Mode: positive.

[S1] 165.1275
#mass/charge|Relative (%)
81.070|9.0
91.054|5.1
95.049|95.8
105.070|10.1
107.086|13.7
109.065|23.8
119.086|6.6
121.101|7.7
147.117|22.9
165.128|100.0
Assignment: Composition C11H17O+; not identified further. (p = 1.00). RT = 10.1 min.
Peak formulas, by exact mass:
  165.128 precursor
  147.117 C11H15+ (H2O lost)
  121.101 C9H13+ (C2H4O lost)
  119.086 C9H11+ (C2H6O lost)
  109.065 C7H9O+ (C4H8 lost)
  107.086 C8H11+ (C3H6O lost)
  105.070 C8H9+ (C3H8O lost)
  95.049 C6H7O+ (C5H10 lost)
  91.054 C7H7+ (C4H10O lost)
  81.070 C6H9+ (C5H8O lost)

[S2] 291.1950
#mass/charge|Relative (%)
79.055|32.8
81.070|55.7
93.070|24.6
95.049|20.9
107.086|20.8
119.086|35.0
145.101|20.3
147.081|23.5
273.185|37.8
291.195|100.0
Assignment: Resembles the [M+H]+ spectrum of 8-[3-oxo-2-[(E)-pent-2-enyl]cyclopenten-1-yl]octanoic acid (CCC=CCC1=C(CCCCCCCC(=O)O)CCC1=O, m/z 293.2111); the precursor differs by -H2. 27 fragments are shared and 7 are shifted. Ion C18H27O3+, neutral C18H26O3. Likely change: two fewer hydrogens (one more ring or double bond). Treat the relationship as a lead only. RT = 10.1 min.
Peak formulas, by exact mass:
  291.195 precursor
  273.185 C18H25O2+ (H2O lost)
  147.081 C10H11O+
  145.101 C11H13+
  119.086 C9H11+
  107.086 C8H11+
  95.049 C6H7O+
  93.070 C7H9+
  81.070 C6H9+
  79.055 C6H7+

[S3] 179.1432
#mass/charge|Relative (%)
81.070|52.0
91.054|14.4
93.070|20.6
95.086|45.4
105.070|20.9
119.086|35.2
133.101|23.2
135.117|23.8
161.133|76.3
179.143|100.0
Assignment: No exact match. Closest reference: 10-Hydroxydecanoic acid, O=C(O)CCCCCCCCCO ([M+H-2H2O]+ 153.1274), shifted by +26.0157 (+C2H2). (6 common, 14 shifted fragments) That gives C12H19O+. Probably C2H2 more (two carbons and a double bond); the site is not known. Treat the relationship as a lead only. RT = 10.1 min.
Peak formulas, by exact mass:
  179.143 precursor
  161.133 C12H17+ (H2O lost)
  135.117 C10H15+ (C2H4O lost)
  133.101 C10H13+ (C2H6O lost)
  119.086 C9H11+ (C3H8O lost)
  105.070 C8H9+ (C4H10O lost)
  95.086 C7H11+ (C5H8O lost)
  93.070 C7H9+ (C5H10O lost)
  91.054 C7H7+ (C5H12O lost)
  81.070 C6H9+ (C6H10O lost)

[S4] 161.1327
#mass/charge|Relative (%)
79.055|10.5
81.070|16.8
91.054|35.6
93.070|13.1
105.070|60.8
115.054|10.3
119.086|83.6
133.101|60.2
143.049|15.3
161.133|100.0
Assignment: Composition C12H17+; not identified further. (p = 0.99). RT = 10.1 min.
Peak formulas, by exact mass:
  161.133 precursor
  133.101 C10H13+ (C2H4 lost)
  119.086 C9H11+ (C3H6 lost)
  105.070 C8H9+ (C4H8 lost)
  93.070 C7H9+ (C5H8 lost)
  91.054 C7H7+ (C5H10 lost)
  81.070 C6H9+ (C6H8 lost)
  79.055 C6H7+ (C6H10 lost)

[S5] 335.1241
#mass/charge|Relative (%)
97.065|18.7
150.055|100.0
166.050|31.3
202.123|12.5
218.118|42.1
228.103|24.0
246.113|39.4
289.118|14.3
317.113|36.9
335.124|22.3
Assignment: Composition C16H19N2O6+; not identified further. (p = 0.93). RT = 10.1 min.
Peak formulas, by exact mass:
  335.124 precursor
  317.113 C16H17N2O5+ (H2O lost)
  289.118 C15H17N2O4+ (CH2O2 lost)
  246.113 C14H16NO3+ (C2H3NO3 lost)
  228.103 C14H14NO2+
  218.118 C13H16NO2+
  202.123 C13H16NO+
  166.050 C8H8NO3+
  150.055 C8H8NO2+
  97.065 C6H9O+

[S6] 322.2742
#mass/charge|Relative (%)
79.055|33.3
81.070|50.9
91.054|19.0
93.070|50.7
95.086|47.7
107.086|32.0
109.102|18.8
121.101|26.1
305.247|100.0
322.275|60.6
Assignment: Composition C20H36NO2+; not identified further. (p = 1.00). RT = 10.1 min.
Peak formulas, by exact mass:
  322.275 precursor
  305.247 C20H33O2+ (NH3 lost)
  121.101 C9H13+
  109.102 C8H13+
  107.086 C8H11+
  95.086 C7H11+
  93.070 C7H9+
  91.054 C7H7+
  81.070 C6H9+
  79.055 C6H7+

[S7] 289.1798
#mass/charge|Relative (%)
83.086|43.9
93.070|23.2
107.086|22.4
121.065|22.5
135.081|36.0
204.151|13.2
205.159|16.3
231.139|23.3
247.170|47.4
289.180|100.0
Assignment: Composition C18H25O3+; not identified further. (p = 1.00). RT = 10.1 min.
Peak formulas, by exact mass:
  289.180 precursor
  247.170 C16H23O2+ (C2H2O lost)
  231.139 C15H19O2+ (C3H6O lost)
  205.159 C14H21O+ (C4H4O2 lost)
  204.151 C14H20O+•
  135.081 C9H11O+
  121.065 C8H9O+
  107.086 C8H11+
  93.070 C7H9+
  83.086 C6H11+

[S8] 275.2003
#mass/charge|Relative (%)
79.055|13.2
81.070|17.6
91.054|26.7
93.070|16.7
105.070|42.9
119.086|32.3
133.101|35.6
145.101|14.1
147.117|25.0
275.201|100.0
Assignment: Composition C18H27O2+; not identified further. Likely class: Fatty Acyls. (p = 1.00). RT = 10.1 min.
Peak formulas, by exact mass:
  275.201 precursor
  147.117 C11H15+
  145.101 C11H13+
  133.101 C10H13+
  119.086 C9H11+
  105.070 C8H9+
  93.070 C7H9+
  91.054 C7H7+
  81.070 C6H9+
  79.055 C6H7+

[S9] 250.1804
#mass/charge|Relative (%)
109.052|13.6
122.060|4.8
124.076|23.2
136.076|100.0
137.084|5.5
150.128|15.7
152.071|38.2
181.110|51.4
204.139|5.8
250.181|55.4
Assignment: Composition C15H24NO2+; not identified further. (p = 0.99). RT = 10.2 min.
Peak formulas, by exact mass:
  250.181 precursor
  204.139 C13H18NO+ (C2H6O lost)
  181.110 C10H15NO2+•
  152.071 C8H10NO2+ (C7H14 lost)
  150.128 C10H16N+
  136.076 C8H10NO+
  124.076 C7H10NO+
  122.060 C7H8NO+
  109.052 C6H7NO+•

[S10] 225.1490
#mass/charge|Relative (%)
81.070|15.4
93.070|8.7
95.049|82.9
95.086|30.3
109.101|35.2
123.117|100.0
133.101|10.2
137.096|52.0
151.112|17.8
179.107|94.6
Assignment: Composition C13H21O3+; not identified further. (p = 1.00). RT = 10.2 min.
Peak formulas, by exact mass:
  179.107 C11H15O2+ (C2H6O lost)
  151.112 C10H15O+ (C3H6O2 lost)
  137.096 C9H13O+ (C4H8O2 lost)
  133.101 C10H13+ (C3H8O3 lost)
  123.117 C9H15+
  109.101 C8H13+
  95.086 C7H11+
  95.049 C6H7O+
  93.070 C7H9+
  81.070 C6H9+

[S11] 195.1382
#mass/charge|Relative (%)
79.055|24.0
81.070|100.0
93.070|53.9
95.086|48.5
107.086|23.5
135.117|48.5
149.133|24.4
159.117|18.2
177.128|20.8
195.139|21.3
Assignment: Composition C12H19O2+; not identified further. (p = 1.00). RT = 10.3 min.
Peak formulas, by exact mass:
  195.139 precursor
  177.128 C12H17O+ (H2O lost)
  159.117 C12H15+ (2 H2O lost)
  149.133 C11H17+ (CH2O2 lost)
  135.117 C10H15+ (C2H4O2 lost)
  107.086 C8H11+ (C4H8O2 lost)
  95.086 C7H11+
  93.070 C7H9+
  81.070 C6H9+
  79.055 C6H7+

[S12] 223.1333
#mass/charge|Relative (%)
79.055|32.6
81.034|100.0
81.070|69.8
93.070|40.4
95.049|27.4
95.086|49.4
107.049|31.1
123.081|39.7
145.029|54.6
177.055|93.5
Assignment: Composition C13H19O3+; not identified further. (p = 1.00). RT = 10.3 min.
Peak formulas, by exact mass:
  123.081 C8H11O+
  107.049 C7H7O+
  95.086 C7H11+
  95.049 C6H7O+
  93.070 C7H9+
  81.070 C6H9+
  81.034 C5H5O+
  79.055 C6H7+

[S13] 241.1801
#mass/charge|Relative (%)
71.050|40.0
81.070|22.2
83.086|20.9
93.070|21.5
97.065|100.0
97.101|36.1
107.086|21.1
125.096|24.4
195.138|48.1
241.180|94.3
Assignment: Composition C14H25O3+; not identified further. (p = 0.97). RT = 10.4 min.
Peak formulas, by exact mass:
  241.180 precursor
  195.138 C12H19O2+ (C2H6O lost)
  125.096 C8H13O+
  107.086 C8H11+
  97.101 C7H13+
  97.065 C6H9O+
  93.070 C7H9+
  83.086 C6H11+
  81.070 C6H9+
  71.050 C4H7O+

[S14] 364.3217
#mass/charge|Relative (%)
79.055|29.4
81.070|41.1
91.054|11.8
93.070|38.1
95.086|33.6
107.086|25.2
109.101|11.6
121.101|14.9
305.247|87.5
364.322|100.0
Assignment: Ion C23H42NO2+, likely [M]+ of C23H42NO2; structure open. (p = 0.88). RT = 10.4 min.
Peak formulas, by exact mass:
  364.322 precursor
  305.247 C20H33O2+ (C3H9N lost)
  121.101 C9H13+
  109.101 C8H13+
  107.086 C8H11+
  95.086 C7H11+
  93.070 C7H9+
  91.054 C7H7+
  81.070 C6H9+
  79.055 C6H7+

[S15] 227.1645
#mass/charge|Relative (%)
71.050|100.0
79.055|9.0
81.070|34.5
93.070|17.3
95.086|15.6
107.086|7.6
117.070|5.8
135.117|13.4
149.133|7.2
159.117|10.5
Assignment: Composition C13H23O3+; not identified further. (p = 1.00). RT = 10.4 min.
Peak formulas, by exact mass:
  159.117 C12H15+ (CH8O3 lost)
  149.133 C11H17+ (C2H6O3 lost)
  135.117 C10H15+ (C3H8O3 lost)
  117.070 C9H9+
  107.086 C8H11+
  95.086 C7H11+
  93.070 C7H9+
  81.070 C6H9+
  79.055 C6H7+
  71.050 C4H7O+

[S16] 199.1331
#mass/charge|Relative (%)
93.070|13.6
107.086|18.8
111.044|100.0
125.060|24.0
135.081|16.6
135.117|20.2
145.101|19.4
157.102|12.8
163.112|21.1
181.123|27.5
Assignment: Composition C11H19O3+; not identified further. (p = 1.00). RT = 10.4 min.
Peak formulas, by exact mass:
  181.123 C11H17O2+ (H2O lost)
  163.112 C11H15O+ (2 H2O lost)
  145.101 C11H13+ (3 H2O lost)
  135.117 C10H15+ (CH2O2 + H2O lost)
  135.081 C9H11O+ (C2H8O2 lost)
  125.060 C7H9O2+ (C4H10O lost)
  111.044 C6H7O2+ (C5H12O lost)
  107.086 C8H11+ (C3H8O3 lost)
  93.070 C7H9+

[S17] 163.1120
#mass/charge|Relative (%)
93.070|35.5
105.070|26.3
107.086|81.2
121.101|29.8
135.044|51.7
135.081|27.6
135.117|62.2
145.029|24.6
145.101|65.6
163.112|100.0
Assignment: Composition C11H15O+; not identified further. (p = 1.00). RT = 10.4 min.
Peak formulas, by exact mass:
  163.112 precursor
  145.101 C11H13+ (H2O lost)
  135.117 C10H15+ (CO lost)
  135.081 C9H11O+ (C2H4 lost)
  121.101 C9H13+ (C2H2O lost)
  107.086 C8H11+ (C3H4O lost)
  105.070 C8H9+ (C3H6O lost)
  93.070 C7H9+ (C4H6O lost)

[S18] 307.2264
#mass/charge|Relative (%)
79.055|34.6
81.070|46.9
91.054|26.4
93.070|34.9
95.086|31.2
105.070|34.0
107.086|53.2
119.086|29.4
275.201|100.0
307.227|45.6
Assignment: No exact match. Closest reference: FA 18:2;O3 ([M+H-2H2O]+ 293.2111), shifted by +14.0157 (+CH2). 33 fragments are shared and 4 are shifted. That gives C19H31O3+. Likely change: one more CH2 (methylated form or homolog). The link is tentative. RT = 10.4 min.
Peak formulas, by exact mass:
  307.227 precursor
  275.201 C18H27O2+ (CH4O lost)
  119.086 C9H11+
  107.086 C8H11+
  105.070 C8H9+
  95.086 C7H11+
  93.070 C7H9+
  91.054 C7H7+
  81.070 C6H9+
  79.055 C6H7+

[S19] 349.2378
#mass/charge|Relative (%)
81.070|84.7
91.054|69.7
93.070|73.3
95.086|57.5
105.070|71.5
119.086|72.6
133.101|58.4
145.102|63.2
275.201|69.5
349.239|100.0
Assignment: Composition C21H33O4+; not identified further. (p = 1.00). RT = 10.5 min.
Peak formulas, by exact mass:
  349.239 precursor
  275.201 C18H27O2+ (C3H6O2 lost)
  145.102 C11H13+
  133.101 C10H13+
  119.086 C9H11+
  105.070 C8H9+
  95.086 C7H11+
  93.070 C7H9+
  91.054 C7H7+
  81.070 C6H9+
Structure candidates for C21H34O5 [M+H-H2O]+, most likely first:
  CCC=CCC1C(=O)C=CC1CCCCCCCC(=O)OCC(O)CO: 0.38
  other: 0.62

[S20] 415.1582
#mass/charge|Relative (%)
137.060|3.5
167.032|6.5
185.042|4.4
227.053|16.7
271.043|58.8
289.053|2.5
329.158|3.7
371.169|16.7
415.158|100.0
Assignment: Ion C17H28NaO10+, likely [M+Na]+ of C17H28O10; structure open. (p = 0.94). RT = 10.5 min.
Peak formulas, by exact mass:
  415.158 precursor
  371.169 C16H28NaO8+ (CO2 lost)
  329.158 C14H26NaO7+ (C3H2O3 lost)
  289.053 C9H14NaO9+
  271.043 C9H12NaO8+
  227.053 C8H12NaO6+
  185.042 C6H10NaO5+
  167.032 C6H8NaO4+
  137.060 C8H9O2+
Structure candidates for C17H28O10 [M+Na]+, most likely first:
  CCCCCCCC(=O)OC1OC(COC(=O)CC(=O)O)C(O)C(O)C1O (in silico): 0.19
  other: 0.81

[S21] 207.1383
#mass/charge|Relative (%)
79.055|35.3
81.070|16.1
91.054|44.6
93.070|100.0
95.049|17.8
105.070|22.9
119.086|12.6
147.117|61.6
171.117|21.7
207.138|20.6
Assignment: Composition C13H19O2+; not identified further. (p = 1.00). RT = 10.6 min.
Peak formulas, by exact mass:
  207.138 precursor
  171.117 C13H15+ (2 H2O lost)
  147.117 C11H15+ (C2H4O2 lost)
  119.086 C9H11+ (C4H8O2 lost)
  105.070 C8H9+
  95.049 C6H7O+
  93.070 C7H9+
  91.054 C7H7+
  81.070 C6H9+
  79.055 C6H7+

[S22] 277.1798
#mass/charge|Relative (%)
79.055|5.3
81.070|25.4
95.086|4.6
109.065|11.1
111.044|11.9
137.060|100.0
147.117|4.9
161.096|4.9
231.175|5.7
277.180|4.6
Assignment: Composition C17H25O3+; not identified further. (p = 1.00). RT = 10.6 min.
Peak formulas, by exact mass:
  277.180 precursor
  231.175 C16H23O+ (CH2O2 lost)
  161.096 C11H13O+
  147.117 C11H15+
  137.060 C8H9O2+
  111.044 C6H7O2+
  109.065 C7H9O+
  95.086 C7H11+
  81.070 C6H9+
  79.055 C6H7+

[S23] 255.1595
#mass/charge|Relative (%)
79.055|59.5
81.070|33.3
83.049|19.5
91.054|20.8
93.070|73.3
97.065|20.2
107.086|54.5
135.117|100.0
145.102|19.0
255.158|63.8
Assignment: Ion C14H23O4+, likely [M+H]+ of C14H22O4; structure open. (p = 0.75). RT = 10.6 min.
Peak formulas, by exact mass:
  255.158 precursor
  145.102 C11H13+
  135.117 C10H15+
  107.086 C8H11+
  97.065 C6H9O+
  93.070 C7H9+
  91.054 C7H7+
  83.049 C5H7O+
  81.070 C6H9+
  79.055 C6H7+

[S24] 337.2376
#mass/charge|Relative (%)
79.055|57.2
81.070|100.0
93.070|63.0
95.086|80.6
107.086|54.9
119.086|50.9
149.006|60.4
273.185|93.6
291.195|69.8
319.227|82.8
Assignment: Ion C20H33O4+, likely [M+H]+ of C20H32O4; structure open. (p = 0.72). RT = 10.7 min.
Peak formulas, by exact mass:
  319.227 C20H31O3+ (H2O lost)
  291.195 C18H27O3+ (C2H6O lost)
  273.185 C18H25O2+ (C2H8O2 lost)
  119.086 C9H11+
  107.086 C8H11+
  95.086 C7H11+
  93.070 C7H9+
  81.070 C6H9+
  79.055 C6H7+

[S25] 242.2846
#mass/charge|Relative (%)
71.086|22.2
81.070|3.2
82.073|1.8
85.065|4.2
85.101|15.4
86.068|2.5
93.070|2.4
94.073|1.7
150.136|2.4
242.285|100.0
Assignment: Composition C16H36N+; not identified further. Likely class: Organonitrogen compounds. (p = 1.00). RT = 10.7 min.
Peak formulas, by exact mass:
  242.285 precursor
  85.101 C6H13+
  71.086 C5H11+

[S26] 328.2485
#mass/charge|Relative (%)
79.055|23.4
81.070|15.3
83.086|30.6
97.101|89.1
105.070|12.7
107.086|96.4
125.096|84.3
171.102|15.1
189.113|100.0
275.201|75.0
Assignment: Composition C18H34NO4+; not identified further. (p = 1.00). RT = 10.7 min.
Peak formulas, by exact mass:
  275.201 C18H27O2+ (2 H2O + NH3 lost)
  189.113 C9H17O4+
  171.102 C9H15O3+
  125.096 C8H13O+
  107.086 C8H11+
  105.070 C8H9+
  97.101 C7H13+
  83.086 C6H11+
  81.070 C6H9+
  79.055 C6H7+

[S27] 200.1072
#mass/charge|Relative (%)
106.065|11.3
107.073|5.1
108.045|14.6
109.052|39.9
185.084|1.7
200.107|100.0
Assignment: Ion C13H14NO+, likely [M+H]+ of C13H13NO; structure open. Likely class: Benzene and substituted derivatives. (p = 1.00). RT = 10.7 min.
Peak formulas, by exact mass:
  200.107 precursor
  109.052 C6H7NO+•
  108.045 C6H6NO+ (C7H8 lost)
  107.073 C7H9N+•
  106.065 C7H8N+ (C6H6O lost)

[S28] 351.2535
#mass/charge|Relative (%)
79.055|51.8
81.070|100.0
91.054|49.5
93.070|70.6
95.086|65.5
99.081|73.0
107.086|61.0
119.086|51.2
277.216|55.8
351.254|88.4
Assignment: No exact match. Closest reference: FA 18:3;O ([M+H]+ 295.2268), shifted by +56.0262 (+C3H4O). (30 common, 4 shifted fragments) So [M+H]+ of C21H34O4. Treat the relationship as a lead only. RT = 10.8 min.
Peak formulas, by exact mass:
  351.254 precursor
  277.216 C18H29O2+ (C3H6O2 lost)
  119.086 C9H11+
  107.086 C8H11+
  99.081 C6H11O+
  95.086 C7H11+
  93.070 C7H9+
  91.054 C7H7+
  81.070 C6H9+
  79.055 C6H7+

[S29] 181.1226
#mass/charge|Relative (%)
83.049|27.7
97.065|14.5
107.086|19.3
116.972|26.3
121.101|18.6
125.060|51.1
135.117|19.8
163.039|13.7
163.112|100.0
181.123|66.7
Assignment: Ion C11H17O2+, likely [M+H]+ of C11H16O2; structure open. (p = 0.92). RT = 10.8 min.
Peak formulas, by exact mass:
  181.123 precursor
  163.112 C11H15O+ (H2O lost)
  135.117 C10H15+ (CH2O2 lost)
  125.060 C7H9O2+ (C4H8 lost)
  121.101 C9H13+ (C2H4O2 lost)
  107.086 C8H11+ (C3H6O2 lost)
  97.065 C6H9O+ (C5H8O lost)
  83.049 C5H7O+ (C6H10O lost)
Structure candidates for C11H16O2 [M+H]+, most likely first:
  3-methyl-1-(7-oxabicyclo[2.2.1]heptan-2-yl)but-2-en-1-one, CC(C)=CC(=O)C1CC2CCC1O2: 0.10
  2,2-dimethyl-5,6,7,8-tetrahydro-3H-chromen-4-one, CC1(C)CC(=O)C2=C(CCCC2)O1: 0.06
  CC(C)=CC(=O)CC1CCCC1=O (in silico): 0.03
  other: 0.81

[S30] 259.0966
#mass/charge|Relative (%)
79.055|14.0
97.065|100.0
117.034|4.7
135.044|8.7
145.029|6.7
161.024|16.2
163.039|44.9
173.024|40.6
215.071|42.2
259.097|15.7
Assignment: Composition C15H15O4+; not identified further. (p = 0.99). RT = 10.8 min.
Peak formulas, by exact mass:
  259.097 precursor
  215.071 C13H11O3+ (C2H4O lost)
  163.039 C9H7O3+ (C6H8O lost)
  161.024 C9H5O3+ (C6H10O lost)
  145.029 C9H5O2+
  135.044 C8H7O2+
  117.034 C8H5O+
  97.065 C6H9O+
  79.055 C6H7+

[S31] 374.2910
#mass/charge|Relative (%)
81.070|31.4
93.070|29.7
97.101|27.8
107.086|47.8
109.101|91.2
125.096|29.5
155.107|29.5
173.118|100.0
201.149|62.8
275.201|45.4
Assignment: Ion C20H40NO5+, likely [M+NH4]+ of C20H36O5; structure open. (p = 0.92). RT = 10.8 min.
Peak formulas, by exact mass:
  275.201 C18H27O2+ (C2H13NO3 lost)
  201.149 C11H21O3+
  173.118 C9H17O3+
  155.107 C9H15O2+
  125.096 C8H13O+
  109.101 C8H13+
  107.086 C8H11+
  97.101 C7H13+
  93.070 C7H9+
  81.070 C6H9+

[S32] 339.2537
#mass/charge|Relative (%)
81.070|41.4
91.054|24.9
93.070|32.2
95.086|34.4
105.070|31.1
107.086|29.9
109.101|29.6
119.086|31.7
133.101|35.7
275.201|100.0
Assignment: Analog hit: FA 18:2;O3 | [M+H-H2O]+ | delta +28.0313 | +C2H4. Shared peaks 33, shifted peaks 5. That gives C20H35O4+. Reads as C2H4 more (chain two carbons longer, or two methyls). The scaffold is a hypothesis. RT = 10.8 min.
Peak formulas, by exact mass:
  275.201 C18H27O2+ (C2H8O2 lost)
  133.101 C10H13+
  119.086 C9H11+
  109.101 C8H13+
  107.086 C8H11+
  105.070 C8H9+
  95.086 C7H11+
  93.070 C7H9+
  91.054 C7H7+
  81.070 C6H9+

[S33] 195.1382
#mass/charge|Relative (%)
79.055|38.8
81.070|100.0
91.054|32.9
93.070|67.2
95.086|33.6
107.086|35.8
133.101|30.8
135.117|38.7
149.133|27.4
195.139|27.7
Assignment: Composition C12H19O2+; not identified further. May be an in-source fragment. (p = 1.00). RT = 10.8 min.
Peak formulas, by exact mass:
  195.139 precursor
  149.133 C11H17+ (CH2O2 lost)
  135.117 C10H15+ (C2H4O2 lost)
  133.101 C10H13+ (C2H6O2 lost)
  107.086 C8H11+ (C4H8O2 lost)
  95.086 C7H11+
  93.070 C7H9+
  91.054 C7H7+
  81.070 C6H9+
  79.055 C6H7+

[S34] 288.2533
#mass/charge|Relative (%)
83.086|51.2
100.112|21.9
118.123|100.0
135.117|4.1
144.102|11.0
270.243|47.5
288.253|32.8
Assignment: Ion C16H34NO3+, likely [M+H]+ of C16H33NO3; structure open. (p = 1.00). RT = 10.8 min.
Peak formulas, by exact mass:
  288.253 precursor
  270.243 C16H32NO2+ (H2O lost)
  144.102 C7H14NO2+
  135.117 C10H15+
  118.123 C6H16NO+
  100.112 C6H14N+
  83.086 C6H11+

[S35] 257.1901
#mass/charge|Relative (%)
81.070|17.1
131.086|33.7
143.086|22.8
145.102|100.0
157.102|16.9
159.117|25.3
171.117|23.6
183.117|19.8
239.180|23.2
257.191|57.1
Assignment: Composition C18H25O+; not identified further. (p = 1.00). RT = 10.9 min.
Peak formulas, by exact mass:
  257.191 precursor
  239.180 C18H23+ (H2O lost)
  183.117 C14H15+ (C4H10O lost)
  171.117 C13H15+ (C5H10O lost)
  159.117 C12H15+ (C6H10O lost)
  157.102 C12H13+
  145.102 C11H13+
  143.086 C11H11+
  131.086 C10H11+
  81.070 C6H9+

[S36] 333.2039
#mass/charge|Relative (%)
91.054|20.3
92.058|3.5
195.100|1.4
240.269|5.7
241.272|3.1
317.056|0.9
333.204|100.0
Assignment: Ion C18H30NaO4+, likely [M+Na]+ of C18H30O4; structure open. (p = 0.95). RT = 10.9 min.
Peak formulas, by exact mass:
  333.204 precursor
  195.100 C9H16NaO3+
  91.054 C7H7+

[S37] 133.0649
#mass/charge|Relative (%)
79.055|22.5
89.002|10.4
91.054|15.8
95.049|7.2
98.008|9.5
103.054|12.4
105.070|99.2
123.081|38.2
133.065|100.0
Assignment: Composition C9H9O+; not identified further. Likely class: Benzene and substituted derivatives. (p = 1.00). RT = 10.9 min.
Peak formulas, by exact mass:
  133.065 precursor
  105.070 C8H9+ (CO lost)
  103.054 C8H7+ (CH2O lost)
  95.049 C6H7O+ (C3H2 lost)
  91.054 C7H7+ (C2H2O lost)
  79.055 C6H7+ (C3H2O lost)

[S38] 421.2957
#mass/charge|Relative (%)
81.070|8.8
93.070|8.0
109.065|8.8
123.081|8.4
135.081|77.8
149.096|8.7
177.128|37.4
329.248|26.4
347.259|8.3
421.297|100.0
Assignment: Composition C25H41O5+; not identified further. (p = 0.92). RT = 10.9 min.
Peak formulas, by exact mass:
  421.297 precursor
  347.259 C22H35O3+ (C3H6O2 lost)
  329.248 C22H33O2+ (C3H8O3 lost)
  177.128 C12H17O+
  149.096 C10H13O+
  135.081 C9H11O+
  123.081 C8H11O+
  109.065 C7H9O+
  93.070 C7H9+
  81.070 C6H9+

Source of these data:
Organism listed for the study: Solanum lycopersicum
Mass spectrometer: Q Exactive
Method: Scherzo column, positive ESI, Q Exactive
Material: soil
Extract: methanol-water (1:1)
Dataset: Tomato Endophyte Positive Mode
Accession: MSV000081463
